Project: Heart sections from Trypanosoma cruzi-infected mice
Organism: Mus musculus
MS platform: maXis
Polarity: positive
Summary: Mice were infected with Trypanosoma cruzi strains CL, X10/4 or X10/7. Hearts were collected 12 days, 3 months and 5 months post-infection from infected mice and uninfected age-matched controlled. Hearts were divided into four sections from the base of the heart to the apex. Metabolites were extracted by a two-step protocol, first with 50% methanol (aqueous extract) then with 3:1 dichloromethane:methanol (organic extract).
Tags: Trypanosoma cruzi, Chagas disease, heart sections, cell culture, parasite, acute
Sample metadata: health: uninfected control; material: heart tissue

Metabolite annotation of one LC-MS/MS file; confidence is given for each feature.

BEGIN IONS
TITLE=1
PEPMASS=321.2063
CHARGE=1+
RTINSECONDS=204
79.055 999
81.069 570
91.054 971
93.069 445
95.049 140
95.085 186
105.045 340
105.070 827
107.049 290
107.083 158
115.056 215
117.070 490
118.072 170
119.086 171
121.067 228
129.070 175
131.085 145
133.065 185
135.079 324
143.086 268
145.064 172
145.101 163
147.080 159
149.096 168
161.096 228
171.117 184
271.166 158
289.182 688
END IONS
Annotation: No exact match. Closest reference: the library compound, CCC=CC=CC1(C)OC(=CC(CO)OC)CC1=O ([M+H]+ 267.1591), shifted by +54.0470 (+C4H6). Formula C19H28O4, [M+H]+. The formula is firmer than the structure.
Peak formulas, by exact mass: m/z 79.055 C6H7+; m/z 91.054 C7H7+; m/z 93.069 C7H9+; m/z 95.049 C6H7O+; m/z 105.070 C8H9+; m/z 107.049 C7H7O+; m/z 115.056 C9H7+; m/z 117.070 C9H9+; m/z 119.086 C9H11+; m/z 121.067 C8H9O+; m/z 129.070 C10H9+; m/z 131.085 C10H11+; m/z 133.065 C9H9O+; m/z 135.079 C9H11O+; m/z 143.086 C11H11+; m/z 145.064 C10H9O+; m/z 145.101 C11H13+; m/z 147.080 C10H11O+; m/z 149.096 C10H13O+; m/z 161.096 C11H13O+; m/z 171.117 C13H15+

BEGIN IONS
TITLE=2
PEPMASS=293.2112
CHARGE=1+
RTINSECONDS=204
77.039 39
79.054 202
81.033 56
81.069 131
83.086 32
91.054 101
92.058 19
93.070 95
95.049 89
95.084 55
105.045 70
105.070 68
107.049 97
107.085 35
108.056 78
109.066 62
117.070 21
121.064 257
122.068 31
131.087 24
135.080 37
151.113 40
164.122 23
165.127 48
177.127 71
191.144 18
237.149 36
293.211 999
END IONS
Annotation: Ion formula C18H29O3+; adduct and structure open. (p = 1.00).
Peak formulas, by exact mass: m/z 77.039 C6H5+; m/z 79.054 C6H7+; m/z 81.033 C5H5O+; m/z 81.069 C6H9+; m/z 83.086 C6H11+; m/z 91.054 C7H7+; m/z 93.070 C7H9+; m/z 95.049 C6H7O+; m/z 105.070 C8H9+; m/z 107.049 C7H7O+; m/z 107.085 C8H11+; m/z 109.066 C7H9O+; m/z 117.070 C9H9+; m/z 121.064 C8H9O+; m/z 131.087 C10H11+; m/z 135.080 C9H11O+; m/z 151.113 C10H15O+; m/z 165.127 C11H17O+; m/z 177.127 C12H17O+; m/z 191.144 C13H19O+; m/z 237.149 C14H21O3+ loss of C4H8; m/z 293.211 C18H29O3+ (precursor)

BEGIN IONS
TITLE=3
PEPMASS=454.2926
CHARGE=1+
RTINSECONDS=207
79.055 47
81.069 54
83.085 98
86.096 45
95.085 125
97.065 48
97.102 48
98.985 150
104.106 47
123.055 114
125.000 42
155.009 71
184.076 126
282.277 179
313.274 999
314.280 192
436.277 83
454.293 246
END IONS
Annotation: Ion formula C21H45NO7P+; adduct and structure open. Likely class: Glycerophospholipids. (p = 0.99).
Peak formulas, by exact mass: m/z 79.055 C6H7+; m/z 81.069 C6H9+; m/z 83.085 C6H11+; m/z 86.096 C5H12N+; m/z 95.085 C7H11+; m/z 97.065 C6H9O+; m/z 97.102 C7H13+; m/z 98.985 H4O4P+; m/z 104.106 C5H14NO+; m/z 125.000 C2H6O4P+; m/z 313.274 C19H37O3+; m/z 454.293 C21H45NO7P+ (precursor)

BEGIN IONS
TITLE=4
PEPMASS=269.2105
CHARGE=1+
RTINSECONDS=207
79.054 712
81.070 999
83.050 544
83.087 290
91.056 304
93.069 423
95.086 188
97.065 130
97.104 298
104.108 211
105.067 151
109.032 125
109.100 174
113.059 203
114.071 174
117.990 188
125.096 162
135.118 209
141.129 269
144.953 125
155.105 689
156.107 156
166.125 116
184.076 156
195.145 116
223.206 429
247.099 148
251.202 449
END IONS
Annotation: Ion formula C16H29O3+; adduct and structure open. (p = 0.99).
Peak formulas, by exact mass: m/z 79.054 C6H7+; m/z 81.070 C6H9+; m/z 83.050 C5H7O+; m/z 83.087 C6H11+; m/z 91.056 C7H7+; m/z 93.069 C7H9+; m/z 95.086 C7H11+; m/z 97.065 C6H9O+; m/z 113.059 C6H9O2+; m/z 125.096 C8H13O+; m/z 135.118 C10H15+; m/z 141.129 C9H17O+; m/z 223.206 C15H27O+ loss of CH2O2; m/z 251.202 C16H27O2+ loss of H2O

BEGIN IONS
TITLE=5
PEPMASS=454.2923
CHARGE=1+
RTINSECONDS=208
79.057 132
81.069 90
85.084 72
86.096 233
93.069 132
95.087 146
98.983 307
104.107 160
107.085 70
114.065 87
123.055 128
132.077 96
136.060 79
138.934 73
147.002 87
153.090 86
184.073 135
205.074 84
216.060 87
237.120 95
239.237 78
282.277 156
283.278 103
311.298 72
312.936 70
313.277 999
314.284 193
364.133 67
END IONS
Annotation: Ion formula C21H45NO7P+; adduct and structure open. Likely class: Glycerophospholipids. (p = 0.93).
Peak formulas, by exact mass: m/z 81.069 C6H9+; m/z 86.096 C5H12N+; m/z 93.069 C7H9+; m/z 95.087 C7H11+; m/z 104.107 C5H14NO+; m/z 107.085 C8H11+; m/z 136.060 C4H10NO4+; m/z 153.090 C9H13O2+; m/z 184.073 C5H15NO4P+; m/z 239.237 C16H31O+; m/z 311.298 C20H39O2+; m/z 313.277 C19H37O3+

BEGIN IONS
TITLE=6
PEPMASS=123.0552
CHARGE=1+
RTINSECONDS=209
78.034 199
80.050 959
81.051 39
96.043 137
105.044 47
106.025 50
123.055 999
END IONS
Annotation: Ion formula C6H7N2O+; adduct and structure open. Likely class: Pyridines and derivatives. (p = 1.00).
Peak formulas, by exact mass: m/z 78.034 C5H4N+ loss of CH3NO; m/z 80.050 C5H6N+ loss of HNCO; m/z 96.043 C5H6NO+ loss of HCN; m/z 105.044 C6H5N2+ loss of H2O; m/z 123.055 C6H7N2O+ (precursor)

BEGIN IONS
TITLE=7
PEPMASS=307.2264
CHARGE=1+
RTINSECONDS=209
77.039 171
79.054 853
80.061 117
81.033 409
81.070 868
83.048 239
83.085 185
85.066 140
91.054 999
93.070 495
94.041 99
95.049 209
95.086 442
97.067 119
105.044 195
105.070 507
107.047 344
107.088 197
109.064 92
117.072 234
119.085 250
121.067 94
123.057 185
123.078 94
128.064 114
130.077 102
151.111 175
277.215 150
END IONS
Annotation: Ion formula C19H31O3+; adduct and structure open. (p = 1.00).
Peak formulas, by exact mass: m/z 77.039 C6H5+; m/z 79.054 C6H7+; m/z 81.033 C5H5O+; m/z 81.070 C6H9+; m/z 83.085 C6H11+; m/z 85.066 C5H9O+; m/z 91.054 C7H7+; m/z 93.070 C7H9+; m/z 95.049 C6H7O+; m/z 95.086 C7H11+; m/z 105.070 C8H9+; m/z 109.064 C7H9O+; m/z 119.085 C9H11+; m/z 121.067 C8H9O+; m/z 151.111 C10H15O+; m/z 277.215 C18H29O2+ loss of CH2O

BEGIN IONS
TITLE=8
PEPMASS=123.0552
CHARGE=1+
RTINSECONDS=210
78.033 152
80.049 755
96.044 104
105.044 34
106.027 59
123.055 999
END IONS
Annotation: Ion formula C6H7N2O+; adduct and structure open. Likely class: Pyridines and derivatives. (p = 1.00).
Peak formulas, by exact mass: m/z 78.033 C5H4N+ loss of CH3NO; m/z 80.049 C5H6N+ loss of HNCO; m/z 96.044 C5H6NO+ loss of HCN; m/z 105.044 C6H5N2+ loss of H2O; m/z 123.055 C6H7N2O+ (precursor)

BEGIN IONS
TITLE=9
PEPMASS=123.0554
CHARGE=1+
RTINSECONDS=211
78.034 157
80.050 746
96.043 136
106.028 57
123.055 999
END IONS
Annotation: Ion formula C6H7N2O+; adduct and structure open. Likely class: Pyridines and derivatives. (p = 1.00).
Peak formulas, by exact mass: m/z 78.034 C5H4N+ loss of CH3NO; m/z 80.050 C5H6N+ loss of HNCO; m/z 96.043 C5H6NO+ loss of HCN; m/z 106.028 C6H4NO+ loss of NH3; m/z 123.055 C6H7N2O+ (precursor)

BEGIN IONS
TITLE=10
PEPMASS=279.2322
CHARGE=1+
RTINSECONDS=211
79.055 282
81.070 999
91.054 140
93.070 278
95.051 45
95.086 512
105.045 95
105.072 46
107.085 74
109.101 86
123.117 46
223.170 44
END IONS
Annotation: Ion formula C18H31O2+; adduct and structure open. (p = 1.00).
Peak formulas, by exact mass: m/z 79.055 C6H7+; m/z 81.070 C6H9+; m/z 91.054 C7H7+; m/z 93.070 C7H9+; m/z 95.051 C6H7O+; m/z 95.086 C7H11+; m/z 107.085 C8H11+; m/z 109.101 C8H13+; m/z 123.117 C9H15+; m/z 223.170 C14H23O2+ loss of C4H8

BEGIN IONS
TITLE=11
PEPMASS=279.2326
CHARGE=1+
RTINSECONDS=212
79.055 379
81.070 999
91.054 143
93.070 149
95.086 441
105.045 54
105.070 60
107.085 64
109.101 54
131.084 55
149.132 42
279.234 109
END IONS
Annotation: Ion formula C18H31O2+; adduct and structure open. (p = 1.00).
Peak formulas, by exact mass: m/z 79.055 C6H7+; m/z 81.070 C6H9+; m/z 91.054 C7H7+; m/z 93.070 C7H9+; m/z 95.086 C7H11+; m/z 105.070 C8H9+; m/z 107.085 C8H11+; m/z 109.101 C8H13+; m/z 131.084 C10H11+; m/z 149.132 C11H17+; m/z 279.234 C18H31O2+ (precursor)

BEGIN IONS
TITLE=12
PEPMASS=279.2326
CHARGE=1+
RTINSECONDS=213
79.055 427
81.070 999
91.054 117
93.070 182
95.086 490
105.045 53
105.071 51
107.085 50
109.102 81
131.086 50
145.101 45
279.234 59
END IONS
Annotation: Ion formula C18H31O2+; adduct and structure open. (p = 1.00).
Peak formulas, by exact mass: m/z 79.055 C6H7+; m/z 81.070 C6H9+; m/z 91.054 C7H7+; m/z 93.070 C7H9+; m/z 95.086 C7H11+; m/z 105.071 C8H9+; m/z 107.085 C8H11+; m/z 109.102 C8H13+; m/z 131.086 C10H11+; m/z 145.101 C11H13+; m/z 279.234 C18H31O2+ (precursor)
